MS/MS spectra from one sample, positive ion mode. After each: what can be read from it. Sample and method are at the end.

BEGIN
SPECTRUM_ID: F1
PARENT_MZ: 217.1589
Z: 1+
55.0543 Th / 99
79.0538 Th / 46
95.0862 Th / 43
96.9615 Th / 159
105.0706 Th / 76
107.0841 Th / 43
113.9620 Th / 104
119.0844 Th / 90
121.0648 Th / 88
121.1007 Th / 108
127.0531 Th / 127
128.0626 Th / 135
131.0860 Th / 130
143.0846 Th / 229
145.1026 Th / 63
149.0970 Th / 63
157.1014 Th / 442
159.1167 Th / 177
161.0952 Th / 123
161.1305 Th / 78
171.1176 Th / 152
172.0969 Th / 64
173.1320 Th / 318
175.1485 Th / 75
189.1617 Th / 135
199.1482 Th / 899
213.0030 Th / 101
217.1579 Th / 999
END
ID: Ion formula C15H21O+; adduct and structure open. Estimated probability 1.00. Observed at 1.3 min.
Peak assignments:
- 217.1579 = C15H21O+ precursor
- 199.1482 = C15H19+ (loss of H2O)
- 175.1485 = C13H19+ (loss of C2H2O)
- 173.1320 = C13H17+ (loss of C2H4O)
- 171.1176 = C13H15+ (loss of C2H6O)
- 161.0952 = C11H13O+ (loss of C4H8)
- 159.1167 = C12H15+ (loss of C3H6O)
- 157.1014 = C12H13+ (loss of C3H8O)
- 149.0970 = C10H13O+ (loss of C5H8)
- 143.0846 = C11H11+ (loss of C4H10O)
- 131.0860 = C10H11+ (loss of C5H10O)
- 128.0626 = C10H8+•
- 121.1007 = C9H13+ (loss of C6H8O)
- 121.0648 = C8H9O+ (loss of C7H12)
- 119.0844 = C9H11+ (loss of C6H10O)
- 107.0841 = C8H11+ (loss of C7H10O)
- 105.0706 = C8H9+ (loss of C7H12O)
- 95.0862 = C7H11+ (loss of C8H10O)
- 79.0538 = C6H7+ (loss of C9H14O)
- 55.0543 = C4H7+ (loss of C11H14O)

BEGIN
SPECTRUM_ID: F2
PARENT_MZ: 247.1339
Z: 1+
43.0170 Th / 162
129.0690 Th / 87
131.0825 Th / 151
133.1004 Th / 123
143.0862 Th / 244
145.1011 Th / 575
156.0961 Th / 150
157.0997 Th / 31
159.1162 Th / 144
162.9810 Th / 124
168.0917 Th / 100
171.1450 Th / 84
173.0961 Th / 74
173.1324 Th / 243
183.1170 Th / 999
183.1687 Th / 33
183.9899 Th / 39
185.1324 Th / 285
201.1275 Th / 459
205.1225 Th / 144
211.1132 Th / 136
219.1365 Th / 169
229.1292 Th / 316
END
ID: Ion formula C15H19O3+; adduct and structure open. Estimated probability 1.00. Observed at 1.0 min.
Peak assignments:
- 219.1365 = C14H19O2+ (loss of CO)
- 205.1225 = C13H17O2+ (loss of C2H2O)
- 201.1275 = C14H17O+ (loss of CH2O2)
- 185.1324 = C14H17+ (loss of CH2O3)
- 183.1170 = C14H15+ (loss of CH2O2 + H2O)
- 173.1324 = C13H17+ (loss of C2H2O3)
- 173.0961 = C12H13O+ (loss of C3H6O2)
- 159.1162 = C12H15+ (loss of C3H4O3)
- 145.1011 = C11H13+ (loss of C4H6O3)
- 143.0862 = C11H11+ (loss of C4H8O3)
- 133.1004 = C10H13+ (loss of C5H6O3)
- 129.0690 = C10H9+ (loss of C5H10O3)
- 43.0170 = C2H3O+

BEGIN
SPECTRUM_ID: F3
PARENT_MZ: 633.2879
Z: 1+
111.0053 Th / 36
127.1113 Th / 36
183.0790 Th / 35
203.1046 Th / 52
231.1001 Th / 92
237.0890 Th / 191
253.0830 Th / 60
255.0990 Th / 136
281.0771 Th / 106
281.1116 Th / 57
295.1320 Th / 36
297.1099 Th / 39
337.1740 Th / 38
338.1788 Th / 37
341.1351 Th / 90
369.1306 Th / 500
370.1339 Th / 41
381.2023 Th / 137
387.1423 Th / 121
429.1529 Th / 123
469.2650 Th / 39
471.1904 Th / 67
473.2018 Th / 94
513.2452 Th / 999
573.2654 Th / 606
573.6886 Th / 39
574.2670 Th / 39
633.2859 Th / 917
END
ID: Likely formula C31H46O12 ([M+Na]+, ion C31H46NaO12+). Likely class: Carboxylic acids and derivatives. Estimated probability 0.96. Observed at 3.2 min.
Peak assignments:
- 633.2859 = C31H46NaO12+ precursor
- 573.2654 = C29H42NaO10+ (loss of C2H4O2)
- 429.1529 = C21H26NaO8+
- 381.2023 = C22H30NaO4+
- 369.1306 = C19H22NaO6+
- 341.1351 = C18H22NaO5+
- 281.0771 = C15H14NaO4+
- 255.0990 = C14H16NaO3+
- 253.0830 = C14H14NaO3+
- 203.1046 = C11H16NaO2+

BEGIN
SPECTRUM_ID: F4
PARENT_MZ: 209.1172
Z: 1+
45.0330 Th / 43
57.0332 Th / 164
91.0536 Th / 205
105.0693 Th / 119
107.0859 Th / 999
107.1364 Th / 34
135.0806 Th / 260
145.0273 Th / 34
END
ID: Ion formula C12H17O3+; adduct and structure open. Estimated probability 1.00. Observed at 1.7 min.
Peak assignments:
- 135.0806 = C9H11O+ (loss of C3H6O2)
- 107.0859 = C8H11+ (loss of C4H6O3)
- 105.0693 = C8H9+ (loss of C4H8O3)
- 91.0536 = C7H7+ (loss of C5H10O3)
- 57.0332 = C3H5O+ (loss of C9H12O2)
- 45.0330 = C2H5O+ (loss of C10H12O2)

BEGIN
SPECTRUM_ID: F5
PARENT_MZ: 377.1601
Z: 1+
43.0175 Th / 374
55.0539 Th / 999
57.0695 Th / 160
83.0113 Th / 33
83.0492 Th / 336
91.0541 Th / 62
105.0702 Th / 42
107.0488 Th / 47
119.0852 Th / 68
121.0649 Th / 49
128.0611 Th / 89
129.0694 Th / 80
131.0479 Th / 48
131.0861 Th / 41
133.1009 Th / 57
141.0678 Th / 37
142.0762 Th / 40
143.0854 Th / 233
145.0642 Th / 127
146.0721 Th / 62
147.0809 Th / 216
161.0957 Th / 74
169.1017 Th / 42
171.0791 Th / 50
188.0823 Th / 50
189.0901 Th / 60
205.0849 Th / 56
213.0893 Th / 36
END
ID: Likely formula C20H24O7 ([M+H]+, ion C20H25O7+). Estimated probability 0.92. Observed at 2.4 min.
Peak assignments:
- 205.0849 = C12H13O3+ (loss of C8H12O4)
- 189.0901 = C12H13O2+ (loss of C8H12O5)
- 171.0791 = C12H11O+
- 169.1017 = C13H13+
- 161.0957 = C11H13O+
- 147.0809 = C10H11O+
- 145.0642 = C10H9O+
- 143.0854 = C11H11+
- 133.1009 = C10H13+
- 131.0861 = C10H11+
- 131.0479 = C9H7O+
- 129.0694 = C10H9+
- 121.0649 = C8H9O+
- 119.0852 = C9H11+
- 107.0488 = C7H7O+
- 105.0702 = C8H9+
- 91.0541 = C7H7+
- 83.0492 = C5H7O+
- 57.0695 = C4H9+
- 55.0539 = C4H7+
- 43.0175 = C2H3O+

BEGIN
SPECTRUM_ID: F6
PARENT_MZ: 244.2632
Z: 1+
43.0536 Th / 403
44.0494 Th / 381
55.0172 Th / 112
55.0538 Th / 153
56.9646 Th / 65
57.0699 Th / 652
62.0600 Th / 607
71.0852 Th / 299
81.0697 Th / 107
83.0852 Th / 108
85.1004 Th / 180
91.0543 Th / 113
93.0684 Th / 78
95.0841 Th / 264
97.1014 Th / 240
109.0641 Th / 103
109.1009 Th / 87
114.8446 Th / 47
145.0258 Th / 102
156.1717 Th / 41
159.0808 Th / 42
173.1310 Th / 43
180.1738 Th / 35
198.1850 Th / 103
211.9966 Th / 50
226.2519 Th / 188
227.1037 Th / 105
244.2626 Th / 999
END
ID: Likely formula C15H33NO ([M+H]+, ion C15H34NO+). Likely class: Organonitrogen compounds. Estimated probability 0.92. Observed at 1.7 min.
Chance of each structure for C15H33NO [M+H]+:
- 2-(tridecan-2-ylamino)ethanol, CCCCCCCCCCCC(C)NCCO (0.19)
- none of these (0.81)
Peak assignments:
- 244.2626 = C15H34NO+ precursor
- 226.2519 = C15H32N+ (loss of H2O)
- 109.1009 = C8H13+ (loss of C7H21NO)
- 97.1014 = C7H13+ (loss of C8H21NO)
- 85.1004 = C6H13+ (loss of C9H21NO)
- 83.0852 = C6H11+ (loss of C9H23NO)
- 81.0697 = C6H9+ (loss of C9H25NO)
- 71.0852 = C5H11+ (loss of C10H23NO)
- 62.0600 = C2H8NO+ (loss of C13H26)
- 57.0699 = C4H9+ (loss of C11H25NO)
- 55.0538 = C4H7+ (loss of C11H27NO)
- 44.0494 = C2H6N+
- 43.0536 = C3H7+

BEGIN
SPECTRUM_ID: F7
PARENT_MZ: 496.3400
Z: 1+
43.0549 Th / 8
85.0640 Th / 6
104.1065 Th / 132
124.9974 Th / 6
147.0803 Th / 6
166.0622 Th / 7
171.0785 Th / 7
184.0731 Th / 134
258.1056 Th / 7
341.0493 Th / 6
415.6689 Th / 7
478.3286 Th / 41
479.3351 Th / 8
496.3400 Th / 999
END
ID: [M+H]+ of LPC 16:0, C24H50NO7P (rule-based lipid annotation). Observed at 2.4 min.
Peak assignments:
- 496.3400 = C24H51NO7P+ precursor
- 478.3286 = C24H49NO6P+ (loss of H2O)
- 184.0731 = C5H15NO4P+
- 171.0785 = C5H16O4P+
- 166.0622 = C5H13NO3P+
- 147.0803 = C10H11O+
- 104.1065 = C5H14NO+
- 85.0640 = C5H9O+
- 43.0549 = C3H7+

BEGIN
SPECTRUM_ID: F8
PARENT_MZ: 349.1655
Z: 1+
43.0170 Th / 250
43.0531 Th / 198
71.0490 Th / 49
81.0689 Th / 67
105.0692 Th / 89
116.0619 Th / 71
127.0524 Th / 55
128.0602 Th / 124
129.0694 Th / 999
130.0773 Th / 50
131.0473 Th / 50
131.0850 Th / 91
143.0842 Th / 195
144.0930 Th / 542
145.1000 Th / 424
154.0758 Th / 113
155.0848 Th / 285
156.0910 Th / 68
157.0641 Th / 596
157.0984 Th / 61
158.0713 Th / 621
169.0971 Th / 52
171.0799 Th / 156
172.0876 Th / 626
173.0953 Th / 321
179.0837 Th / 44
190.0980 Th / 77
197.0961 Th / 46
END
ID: Likely formula C19H24O6 ([M+H]+, ion C19H25O6+). Estimated probability 0.97. Observed at 3.6 min.
Peak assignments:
- 197.0961 = C14H13O+ (loss of C5H12O5)
- 173.0953 = C12H13O+ (loss of C7H12O5)
- 172.0876 = C12H12O+•
- 171.0799 = C12H11O+ (loss of C7H14O5)
- 158.0713 = C11H10O+•
- 157.0641 = C11H9O+ (loss of C8H16O5)
- 155.0848 = C12H11+ (loss of C7H14O6)
- 145.1000 = C11H13+
- 144.0930 = C11H12+•
- 143.0842 = C11H11+
- 131.0850 = C10H11+
- 129.0694 = C10H9+
- 105.0692 = C8H9+
- 81.0689 = C6H9+
- 71.0490 = C4H7O+
- 43.0531 = C3H7+
- 43.0170 = C2H3O+

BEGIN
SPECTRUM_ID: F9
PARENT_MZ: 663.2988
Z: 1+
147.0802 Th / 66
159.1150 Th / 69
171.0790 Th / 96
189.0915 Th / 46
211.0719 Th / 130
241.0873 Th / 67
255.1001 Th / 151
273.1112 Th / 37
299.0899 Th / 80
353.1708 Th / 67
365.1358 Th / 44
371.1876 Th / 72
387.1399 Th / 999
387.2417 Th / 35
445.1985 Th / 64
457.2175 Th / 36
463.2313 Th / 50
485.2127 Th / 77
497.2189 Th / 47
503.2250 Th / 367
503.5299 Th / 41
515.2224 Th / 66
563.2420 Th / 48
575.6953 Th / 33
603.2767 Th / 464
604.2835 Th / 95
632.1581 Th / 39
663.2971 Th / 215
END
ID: Likely formula C32H48O13 ([M+Na]+, ion C32H48NaO13+). Likely class: Carboxylic acids and derivatives. Estimated probability 0.90. Observed at 3.3 min.
Peak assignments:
- 663.2971 = C32H48NaO13+ precursor
- 603.2767 = C30H44NaO11+ (loss of C2H4O2)
- 563.2420 = C27H40NaO11+ (loss of C5H8O2)
- 515.2224 = C26H36NaO9+ (loss of C6H12O4)
- 485.2127 = C25H34NaO8+ (loss of C7H14O5)
- 387.1399 = C19H24NaO7+
- 365.1358 = C20H22NaO5+
- 353.1708 = C20H26NaO4+
- 241.0873 = C15H13O3+
- 211.0719 = C12H12NaO2+
- 189.0915 = C12H13O2+
- 171.0790 = C12H11O+
- 147.0802 = C10H11O+

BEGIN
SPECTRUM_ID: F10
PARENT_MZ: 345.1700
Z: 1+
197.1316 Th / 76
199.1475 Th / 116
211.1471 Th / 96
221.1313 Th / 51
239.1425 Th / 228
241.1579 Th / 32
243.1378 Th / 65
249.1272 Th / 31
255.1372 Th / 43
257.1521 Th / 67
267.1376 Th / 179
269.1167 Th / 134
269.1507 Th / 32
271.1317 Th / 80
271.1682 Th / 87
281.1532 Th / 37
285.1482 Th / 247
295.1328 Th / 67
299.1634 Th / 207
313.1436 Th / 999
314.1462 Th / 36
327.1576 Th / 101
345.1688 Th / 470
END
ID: Tentative composition C20H25O5+. Estimated probability 0.80. Observed at 2.5 min.
Peak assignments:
- 345.1688 = C20H25O5+ precursor
- 327.1576 = C20H23O4+ (loss of H2O)
- 313.1436 = C19H21O4+ (loss of CH4O)
- 299.1634 = C19H23O3+ (loss of CH2O2)
- 295.1328 = C19H19O3+ (loss of CH6O2)
- 285.1482 = C18H21O3+ (loss of C2H4O2)
- 271.1682 = C18H23O2+ (loss of C2H2O3)
- 271.1317 = C17H19O3+ (loss of C3H6O2)
- 269.1167 = C17H17O3+ (loss of C3H8O2)
- 267.1376 = C18H19O2+ (loss of C2H6O3)
- 257.1521 = C17H21O2+ (loss of C3H4O3)
- 255.1372 = C17H19O2+ (loss of C3H6O3)
- 243.1378 = C16H19O2+ (loss of C4H6O3)
- 239.1425 = C17H19O+ (loss of C3H6O4)
- 221.1313 = C17H17+ (loss of C3H8O5)
- 211.1471 = C16H19+ (loss of C4H6O5)
- 199.1475 = C15H19+ (loss of C5H6O5)
- 197.1316 = C15H17+ (loss of C5H8O5)

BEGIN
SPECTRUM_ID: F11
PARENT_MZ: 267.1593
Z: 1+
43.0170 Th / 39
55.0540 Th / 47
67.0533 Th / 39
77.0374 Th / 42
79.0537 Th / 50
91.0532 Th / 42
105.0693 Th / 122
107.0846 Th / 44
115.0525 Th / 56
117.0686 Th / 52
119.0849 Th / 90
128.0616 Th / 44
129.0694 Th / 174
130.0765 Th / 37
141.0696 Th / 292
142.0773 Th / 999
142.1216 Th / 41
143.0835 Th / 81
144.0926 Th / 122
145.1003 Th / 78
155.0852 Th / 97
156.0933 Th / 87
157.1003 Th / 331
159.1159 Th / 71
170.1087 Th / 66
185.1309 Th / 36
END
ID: Likely formula C15H22O4 ([M+H]+, ion C15H23O4+). Estimated probability 0.98. Observed at 1.4 min.
Peak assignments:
- 159.1159 = C12H15+ (loss of C3H8O4)
- 157.1003 = C12H13+ (loss of C3H10O4)
- 155.0852 = C12H11+ (loss of C3H12O4)
- 145.1003 = C11H13+ (loss of C4H10O4)
- 144.0926 = C11H12+•
- 142.0773 = C11H10+•
- 141.0696 = C11H9+ (loss of C4H14O4)
- 129.0694 = C10H9+ (loss of C5H14O4)
- 119.0849 = C9H11+ (loss of C6H12O4)
- 117.0686 = C9H9+ (loss of C6H14O4)
- 107.0846 = C8H11+ (loss of C7H12O4)
- 105.0693 = C8H9+ (loss of C7H14O4)
- 91.0532 = C7H7+ (loss of C8H16O4)
- 79.0537 = C6H7+ (loss of C9H16O4)
- 77.0374 = C6H5+ (loss of C9H18O4)
- 55.0540 = C4H7+

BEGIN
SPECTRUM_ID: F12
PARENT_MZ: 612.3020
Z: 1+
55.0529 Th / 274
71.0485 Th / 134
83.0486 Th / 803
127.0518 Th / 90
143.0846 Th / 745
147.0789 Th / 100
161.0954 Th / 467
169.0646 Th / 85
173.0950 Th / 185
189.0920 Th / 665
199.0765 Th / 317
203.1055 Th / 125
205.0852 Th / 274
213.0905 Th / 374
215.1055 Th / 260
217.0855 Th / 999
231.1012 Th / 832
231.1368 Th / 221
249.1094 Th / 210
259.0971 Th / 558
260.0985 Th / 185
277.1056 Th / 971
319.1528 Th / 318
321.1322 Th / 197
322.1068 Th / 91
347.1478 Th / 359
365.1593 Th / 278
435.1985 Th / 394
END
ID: Likely formula C30H42O12 ([M+NH4]+, ion C30H46NO12+). Likely class: Carboxylic acids and derivatives. Estimated probability 0.94. Observed at 3.0 min.
Chance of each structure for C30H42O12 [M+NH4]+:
- CC=C(C)C(=O)OC1C(C)=C2C(C1OC(=O)CCC)C(C)(OC(C)=O)CC(OC(=O)CCC)C1(O)C2OC(=O)C1(C)O (0.43)
- none of these (0.57)
Peak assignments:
- 435.1985 = C23H31O8+ (loss of C7H15NO4)
- 365.1593 = C19H25O7+
- 347.1478 = C19H23O6+
- 322.1068 = C19H16NO4+
- 321.1322 = C17H21O6+
- 319.1528 = C18H23O5+
- 277.1056 = C15H17O5+
- 259.0971 = C15H15O4+
- 231.1368 = C15H19O2+
- 231.1012 = C14H15O3+
- 217.0855 = C13H13O3+
- 215.1055 = C14H15O2+
- 213.0905 = C14H13O2+
- 205.0852 = C12H13O3+
- 203.1055 = C13H15O2+
- 199.0765 = C13H11O2+
- 189.0920 = C12H13O2+
- 173.0950 = C12H13O+
- 169.0646 = C12H9O+
- 161.0954 = C11H13O+
- 143.0846 = C11H11+
- 83.0486 = C5H7O+
- 71.0485 = C4H7O+

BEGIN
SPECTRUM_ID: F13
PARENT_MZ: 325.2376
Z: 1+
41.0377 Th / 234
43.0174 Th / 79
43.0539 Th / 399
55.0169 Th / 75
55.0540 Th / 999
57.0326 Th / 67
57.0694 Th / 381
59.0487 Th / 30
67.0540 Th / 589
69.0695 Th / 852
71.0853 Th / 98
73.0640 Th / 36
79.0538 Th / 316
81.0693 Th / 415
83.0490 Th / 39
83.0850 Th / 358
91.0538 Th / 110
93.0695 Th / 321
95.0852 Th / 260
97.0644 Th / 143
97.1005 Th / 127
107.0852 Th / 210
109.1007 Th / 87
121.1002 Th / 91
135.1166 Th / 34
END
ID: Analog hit: 10-Gingerol | CCCCCCCCCC(O)CC(=O)CCc1ccc(O)c(OC)c1 | [M+H]+ | delta -26.0157 | -C2H2. Formula C19H32O4, [M+H]+. Suggests C2H2 fewer. The link is tentative. Observed at 3.7 min.
Peak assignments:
- 135.1166 = C10H15+ (loss of C9H18O4)
- 121.1002 = C9H13+
- 109.1007 = C8H13+
- 107.0852 = C8H11+
- 97.1005 = C7H13+
- 97.0644 = C6H9O+
- 95.0852 = C7H11+
- 93.0695 = C7H9+
- 91.0538 = C7H7+
- 83.0850 = C6H11+
- 83.0490 = C5H7O+
- 81.0693 = C6H9+
- 79.0538 = C6H7+
- 71.0853 = C5H11+
- 69.0695 = C5H9+
- 67.0540 = C5H7+
- 57.0694 = C4H9+
- 57.0326 = C3H5O+
- 55.0540 = C4H7+
- 55.0169 = C3H3O+
- 43.0539 = C3H7+
- 41.0377 = C3H5+

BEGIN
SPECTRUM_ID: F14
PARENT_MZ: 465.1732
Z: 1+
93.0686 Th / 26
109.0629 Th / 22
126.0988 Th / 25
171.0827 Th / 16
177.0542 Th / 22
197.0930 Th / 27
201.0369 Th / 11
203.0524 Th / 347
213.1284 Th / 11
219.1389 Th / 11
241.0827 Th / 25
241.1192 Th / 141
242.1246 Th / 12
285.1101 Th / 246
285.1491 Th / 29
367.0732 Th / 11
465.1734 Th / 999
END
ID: Likely formula C21H30O10 ([M+Na]+, ion C21H30NaO10+). Estimated probability 0.94. Observed at 0.9 min.
Peak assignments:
- 465.1734 = C21H30NaO10+ precursor
- 285.1491 = C18H21O3+ (loss of C3H9NaO7)
- 285.1101 = C15H18NaO4+ (loss of C6H12O6)
- 241.1192 = C14H18NaO2+
- 241.0827 = C13H14NaO3+
- 203.0524 = C6H12NaO6+
- 197.0930 = C12H14NaO+
- 177.0542 = C10H9O3+
- 109.0629 = C5H10NaO+
- 93.0686 = C7H9+

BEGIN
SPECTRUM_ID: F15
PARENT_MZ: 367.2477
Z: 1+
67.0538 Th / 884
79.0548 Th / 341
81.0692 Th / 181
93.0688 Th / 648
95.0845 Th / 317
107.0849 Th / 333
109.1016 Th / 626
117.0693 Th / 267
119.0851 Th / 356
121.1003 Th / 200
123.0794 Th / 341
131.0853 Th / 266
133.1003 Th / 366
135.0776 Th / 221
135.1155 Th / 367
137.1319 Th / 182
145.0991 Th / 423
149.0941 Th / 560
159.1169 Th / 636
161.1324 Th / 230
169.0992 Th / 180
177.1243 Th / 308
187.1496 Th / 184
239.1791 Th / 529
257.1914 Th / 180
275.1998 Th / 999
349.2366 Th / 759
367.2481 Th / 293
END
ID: Likely formula C21H34O5 ([M+H]+, ion C21H35O5+). Estimated probability 0.84. Observed at 3.5 min.
Peak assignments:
- 367.2481 = C21H35O5+ precursor
- 349.2366 = C21H33O4+ (loss of H2O)
- 275.1998 = C18H27O2+ (loss of C3H8O3)
- 257.1914 = C18H25O+ (loss of C3H10O4)
- 239.1791 = C18H23+ (loss of C3H12O5)
- 161.1324 = C12H17+
- 159.1169 = C12H15+
- 137.1319 = C10H17+
- 135.1155 = C10H15+
- 133.1003 = C10H13+
- 131.0853 = C10H11+
- 123.0794 = C8H11O+
- 121.1003 = C9H13+
- 119.0851 = C9H11+
- 117.0693 = C9H9+
- 109.1016 = C8H13+
- 107.0849 = C8H11+
- 95.0845 = C7H11+
- 93.0688 = C7H9+
- 81.0692 = C6H9+
- 79.0548 = C6H7+
- 67.0538 = C5H7+

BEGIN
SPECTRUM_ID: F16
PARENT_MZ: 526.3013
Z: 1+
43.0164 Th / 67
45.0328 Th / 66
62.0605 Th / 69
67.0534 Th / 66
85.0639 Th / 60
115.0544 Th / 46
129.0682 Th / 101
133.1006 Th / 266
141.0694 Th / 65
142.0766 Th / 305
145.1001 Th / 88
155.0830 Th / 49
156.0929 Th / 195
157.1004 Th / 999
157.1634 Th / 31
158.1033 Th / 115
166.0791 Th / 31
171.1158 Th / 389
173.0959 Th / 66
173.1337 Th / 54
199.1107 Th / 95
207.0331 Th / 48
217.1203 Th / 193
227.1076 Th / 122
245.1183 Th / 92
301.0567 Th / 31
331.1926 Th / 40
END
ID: Likely formula C27H40O9 ([M+NH4]+, ion C27H44NO9+). Estimated probability 0.92. Observed at 3.1 min.
Peak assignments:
- 245.1183 = C15H17O3+
- 227.1076 = C15H15O2+
- 217.1203 = C14H17O2+
- 199.1107 = C14H15O+
- 173.0959 = C12H13O+
- 171.1158 = C13H15+
- 157.1004 = C12H13+
- 156.0929 = C12H12+•
- 145.1001 = C11H13+
- 142.0766 = C11H10+•
- 141.0694 = C11H9+
- 133.1006 = C10H13+
- 115.0544 = C9H7+
- 85.0639 = C5H9O+
- 67.0534 = C5H7+
- 45.0328 = C2H5O+

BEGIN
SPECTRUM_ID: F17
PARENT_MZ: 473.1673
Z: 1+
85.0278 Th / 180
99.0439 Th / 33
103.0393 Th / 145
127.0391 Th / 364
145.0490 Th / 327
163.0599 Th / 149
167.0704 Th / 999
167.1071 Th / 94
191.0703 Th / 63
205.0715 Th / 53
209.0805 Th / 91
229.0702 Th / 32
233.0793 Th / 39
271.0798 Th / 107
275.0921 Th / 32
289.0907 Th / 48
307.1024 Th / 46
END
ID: Likely formula C21H28O12 ([M+H]+, ion C21H29O12+). Likely class: Saccharolipids. Estimated probability 0.93. Observed at 1.5 min.
Chance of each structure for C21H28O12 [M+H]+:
- COc1cc(C(C)=O)ccc1OC1OC(COC(=O)CC(C)(O)CC(=O)O)C(O)C(O)C1O (in silico) (0.08)
- COc1ccc(C(C)=O)c(OC2OC(COC(=O)CC(C)(O)CC(=O)O)C(O)C(O)C2O)c1 (in silico) (0.03)
- none of these (0.89)
Peak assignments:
- 307.1024 = C12H19O9+ (loss of C9H10O3)
- 289.0907 = C12H17O8+ (loss of C9H12O4)
- 271.0798 = C12H15O7+
- 209.0805 = C11H13O4+
- 205.0715 = C8H13O6+
- 191.0703 = C11H11O3+
- 167.1071 = C10H15O2+
- 167.0704 = C9H11O3+
- 163.0599 = C6H11O5+
- 145.0490 = C6H9O4+
- 127.0391 = C6H7O3+
- 103.0393 = C4H7O3+
- 85.0278 = C4H5O2+

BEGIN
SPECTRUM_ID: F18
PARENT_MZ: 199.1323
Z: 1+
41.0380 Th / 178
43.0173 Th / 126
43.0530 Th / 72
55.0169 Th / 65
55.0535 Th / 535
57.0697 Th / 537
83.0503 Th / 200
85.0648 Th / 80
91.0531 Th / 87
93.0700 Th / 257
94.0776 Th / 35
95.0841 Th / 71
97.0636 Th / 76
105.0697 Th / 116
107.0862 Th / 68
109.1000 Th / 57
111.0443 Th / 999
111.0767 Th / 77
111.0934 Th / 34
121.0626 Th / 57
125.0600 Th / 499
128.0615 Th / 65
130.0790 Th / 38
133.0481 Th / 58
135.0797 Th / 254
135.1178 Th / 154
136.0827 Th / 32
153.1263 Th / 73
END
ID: Ion formula C11H19O3+; adduct and structure open. Estimated probability 1.00. Observed at 1.9 min.
Peak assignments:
- 153.1263 = C10H17O+ (loss of CH2O2)
- 135.0797 = C9H11O+ (loss of C2H8O2)
- 125.0600 = C7H9O2+ (loss of C4H10O)
- 111.0443 = C6H7O2+ (loss of C5H12O)
- 109.1000 = C8H13+ (loss of C3H6O3)
- 107.0862 = C8H11+ (loss of C3H8O3)
- 105.0697 = C8H9+ (loss of C3H10O3)
- 97.0636 = C6H9O+ (loss of C5H10O2)
- 93.0700 = C7H9+ (loss of C4H10O3)
- 91.0531 = C7H7+ (loss of C4H12O3)
- 85.0648 = C5H9O+ (loss of C6H10O2)
- 57.0697 = C4H9+ (loss of C7H10O3)
- 55.0535 = C4H7+ (loss of C7H12O3)
- 55.0169 = C3H3O+ (loss of C8H16O2)
- 43.0530 = C3H7+ (loss of C8H12O3)
- 43.0173 = C2H3O+ (loss of C9H16O2)
- 41.0380 = C3H5+ (loss of C8H14O3)

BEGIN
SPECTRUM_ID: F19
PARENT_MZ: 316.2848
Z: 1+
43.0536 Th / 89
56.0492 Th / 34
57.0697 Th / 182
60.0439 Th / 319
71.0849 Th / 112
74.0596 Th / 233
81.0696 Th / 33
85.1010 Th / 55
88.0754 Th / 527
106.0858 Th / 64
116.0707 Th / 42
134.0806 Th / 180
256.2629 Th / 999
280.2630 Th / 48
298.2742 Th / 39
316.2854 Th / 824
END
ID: Likely formula C18H37NO3 ([M+H]+, ion C18H38NO3+). Estimated probability 0.80. Observed at 1.7 min.
Peak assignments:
- 316.2854 = C18H38NO3+ precursor
- 280.2630 = C18H34NO+ (loss of 2 H2O)
- 256.2629 = C16H34NO+ (loss of C2H4O2)
- 134.0806 = C5H12NO3+ (loss of C13H26)
- 116.0707 = C5H10NO2+
- 106.0858 = C4H12NO2+
- 88.0754 = C4H10NO+
- 85.1010 = C6H13+
- 74.0596 = C3H8NO+
- 71.0849 = C5H11+
- 60.0439 = C2H6NO+
- 57.0697 = C4H9+
- 43.0536 = C3H7+

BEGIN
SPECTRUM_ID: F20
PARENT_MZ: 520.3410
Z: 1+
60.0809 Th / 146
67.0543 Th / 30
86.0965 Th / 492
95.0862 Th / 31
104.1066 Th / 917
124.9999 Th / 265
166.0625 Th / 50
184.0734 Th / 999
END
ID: LPC 18:2, C26H50NO7P, [M+H]+; lysophosphatidylcholine by its class-specific fragments. Observed at 2.3 min.
Peak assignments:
- 184.0734 = C5H15NO4P+
- 166.0625 = C5H13NO3P+
- 124.9999 = C2H6O4P+
- 104.1066 = C5H14NO+
- 86.0965 = C5H12N+
- 60.0809 = C3H10N+

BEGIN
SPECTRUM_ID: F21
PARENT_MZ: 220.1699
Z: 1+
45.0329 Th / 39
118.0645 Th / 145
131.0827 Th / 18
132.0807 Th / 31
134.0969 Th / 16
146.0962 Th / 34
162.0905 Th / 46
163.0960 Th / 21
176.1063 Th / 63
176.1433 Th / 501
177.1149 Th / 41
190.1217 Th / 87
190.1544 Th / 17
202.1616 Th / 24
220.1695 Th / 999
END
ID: Likely formula C14H21NO ([M+H]+, ion C14H22NO+). Estimated probability 0.96. Observed at 1.4 min.
Chance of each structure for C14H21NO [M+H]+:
- 4-(4-butylphenyl)morpholine, CCCCc1ccc(N2CCOCC2)cc1 (0.14)
- 4-[4-(2-methylpropyl)phenyl]morpholine, CC(C)Cc1ccc(N2CCOCC2)cc1 (0.05)
- 4-[3-(2-methylpropyl)phenyl]morpholine, CC(C)Cc1cccc(N2CCOCC2)c1 (0.04)
- none of these (0.77)
Peak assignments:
- 220.1695 = C14H22NO+ precursor
- 190.1217 = C12H16NO+ (loss of C2H6)
- 176.1433 = C12H18N+ (loss of C2H4O)
- 176.1063 = C11H14NO+ (loss of C3H8)
- 162.0905 = C10H12NO+ (loss of C4H10)
- 146.0962 = C10H12N+ (loss of C4H10O)
- 132.0807 = C9H10N+ (loss of C5H12O)
- 118.0645 = C8H8N+ (loss of C6H14O)
- 45.0329 = C2H5O+ (loss of C12H17N)

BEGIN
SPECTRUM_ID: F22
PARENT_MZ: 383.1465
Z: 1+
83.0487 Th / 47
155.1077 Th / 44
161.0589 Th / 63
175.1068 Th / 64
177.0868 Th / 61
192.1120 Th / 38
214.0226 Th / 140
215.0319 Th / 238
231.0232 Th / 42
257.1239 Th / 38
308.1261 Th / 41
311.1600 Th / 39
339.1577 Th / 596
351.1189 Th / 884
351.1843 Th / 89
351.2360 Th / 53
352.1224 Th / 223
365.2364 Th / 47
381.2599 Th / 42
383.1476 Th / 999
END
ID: Likely formula C20H24O6 ([M+Na]+, ion C20H24NaO6+). Estimated probability 0.91. Observed at 2.1 min.
Peak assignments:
- 383.1476 = C20H24NaO6+ precursor
- 351.1189 = C19H20NaO5+ (loss of CH4O)
- 339.1577 = C19H24NaO4+ (loss of CO2)
- 311.1600 = C18H24NaO3+ (loss of C2O3)
- 214.0226 = C10H7NaO4+•
- 161.0589 = C10H9O2+
- 83.0487 = C5H7O+

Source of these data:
Source: Thapsia garganica
Preparation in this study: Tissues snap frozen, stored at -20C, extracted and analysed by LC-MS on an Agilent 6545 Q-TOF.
Study: Thapsia Chemical Defense
Tags: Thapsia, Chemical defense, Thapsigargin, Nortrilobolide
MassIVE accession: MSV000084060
